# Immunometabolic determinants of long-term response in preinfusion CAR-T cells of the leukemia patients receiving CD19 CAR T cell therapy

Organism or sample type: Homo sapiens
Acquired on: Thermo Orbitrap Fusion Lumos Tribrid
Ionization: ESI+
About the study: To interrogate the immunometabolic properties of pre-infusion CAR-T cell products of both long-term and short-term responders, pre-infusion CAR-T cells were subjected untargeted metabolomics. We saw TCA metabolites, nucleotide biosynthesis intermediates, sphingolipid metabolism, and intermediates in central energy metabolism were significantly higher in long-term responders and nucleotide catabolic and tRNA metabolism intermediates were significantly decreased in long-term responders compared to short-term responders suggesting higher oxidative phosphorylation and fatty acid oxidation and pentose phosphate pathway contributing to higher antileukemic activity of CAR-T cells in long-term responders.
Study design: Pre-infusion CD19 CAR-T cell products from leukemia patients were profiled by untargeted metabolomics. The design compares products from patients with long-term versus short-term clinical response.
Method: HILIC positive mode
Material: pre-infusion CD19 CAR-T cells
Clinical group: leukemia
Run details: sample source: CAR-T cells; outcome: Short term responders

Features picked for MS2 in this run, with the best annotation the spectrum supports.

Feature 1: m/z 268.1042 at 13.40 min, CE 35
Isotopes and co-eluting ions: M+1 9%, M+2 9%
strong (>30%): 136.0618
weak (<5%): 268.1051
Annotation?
Ion formula probably C10H14N5O4+.
Possible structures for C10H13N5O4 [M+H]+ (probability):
  0.17 2-(hydroxymethyl)-5-(2-imino-1H-purin-9-yl)oxolane-3,4-diol, N=c1nc2c(c[nH]1)ncn2C1OC(CO)C(O)C1O
  0.07 Adenosine, Nc1ncnc2c1ncn2C1OC(CO)C(O)C1O
  0.05 Nc1nncc2c1ncn2C1OC(CO)C(O)C1O
  0.71 other

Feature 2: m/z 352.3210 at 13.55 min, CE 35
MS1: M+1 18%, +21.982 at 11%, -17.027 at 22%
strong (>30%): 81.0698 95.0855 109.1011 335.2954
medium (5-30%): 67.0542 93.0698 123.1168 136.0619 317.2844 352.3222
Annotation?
Fragments: 335.2954 C22H39O2+, 109.1011 C8H13+, 95.0855 C7H11+, 81.0698 C6H9+. Composition C22H42NO2+; not identified further.

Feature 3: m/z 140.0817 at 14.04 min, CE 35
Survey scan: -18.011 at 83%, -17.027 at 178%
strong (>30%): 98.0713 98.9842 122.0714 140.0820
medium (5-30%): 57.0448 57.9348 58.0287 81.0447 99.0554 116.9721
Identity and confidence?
Peaks explained: 122.0714 C6H8N3+, 98.0713 C4H8N3+, 81.0447 C4H5N2+, 57.0448 C2H5N2+. C6H10N3O+; most likely C6H9N3O as [M+H]+. No structure assigned. Likely class: Organonitrogen compounds.
Possible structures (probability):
  0.05 N-(3-methyl-1H-imidazol-3-ium-5-yl)acetamide, CC(=O)Nc1c[n+](C)c[nH]1 as [M+H]+
  0.05 N-(1-methylpyrazol-4-yl)acetamide, CC(=O)Nc1cnn(C)c1 as [M+H]+
  0.90 other

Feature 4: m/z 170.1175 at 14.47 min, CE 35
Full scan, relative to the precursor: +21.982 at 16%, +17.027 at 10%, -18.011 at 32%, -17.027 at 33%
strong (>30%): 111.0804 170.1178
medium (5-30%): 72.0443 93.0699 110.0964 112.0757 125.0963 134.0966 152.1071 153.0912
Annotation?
Assigned ions: 153.0912 C9H13O2+, 111.0804 C7H11O+. Composition C9H16NO2+; not identified further.

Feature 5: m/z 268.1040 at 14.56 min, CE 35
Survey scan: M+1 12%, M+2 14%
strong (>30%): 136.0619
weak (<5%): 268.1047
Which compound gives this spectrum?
Ion formula probably C10H14N5O4+.
Possible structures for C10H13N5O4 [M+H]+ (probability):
  0.17 2-(hydroxymethyl)-5-(2-imino-1H-purin-9-yl)oxolane-3,4-diol, N=c1nc2c(c[nH]1)ncn2C1OC(CO)C(O)C1O
  0.08 Adenosine, Nc1ncnc2c1ncn2C1OC(CO)C(O)C1O
  0.06 Nc1nncc2c1ncn2C1OC(CO)C(O)C1O
  0.69 other

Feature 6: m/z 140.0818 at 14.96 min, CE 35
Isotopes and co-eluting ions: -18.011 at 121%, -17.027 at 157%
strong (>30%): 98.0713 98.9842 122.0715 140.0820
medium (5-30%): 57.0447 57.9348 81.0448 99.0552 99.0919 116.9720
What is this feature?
Assigned ions: 122.0715 C6H8N3+, 99.0552 C4H7N2O+, 98.0713 C4H8N3+, 57.0447 C2H5N2+. C6H10N3O+; most likely C6H9N3O as [M+H]+. No structure assigned. Likely class: Organonitrogen compounds.
Possible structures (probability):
  0.05 N-(3-methyl-1H-imidazol-3-ium-5-yl)acetamide, CC(=O)Nc1c[n+](C)c[nH]1 as [M+H]+
  0.05 N-(1-methylpyrazol-4-yl)acetamide, CC(=O)Nc1cnn(C)c1 as [M+H]+
  0.90 other
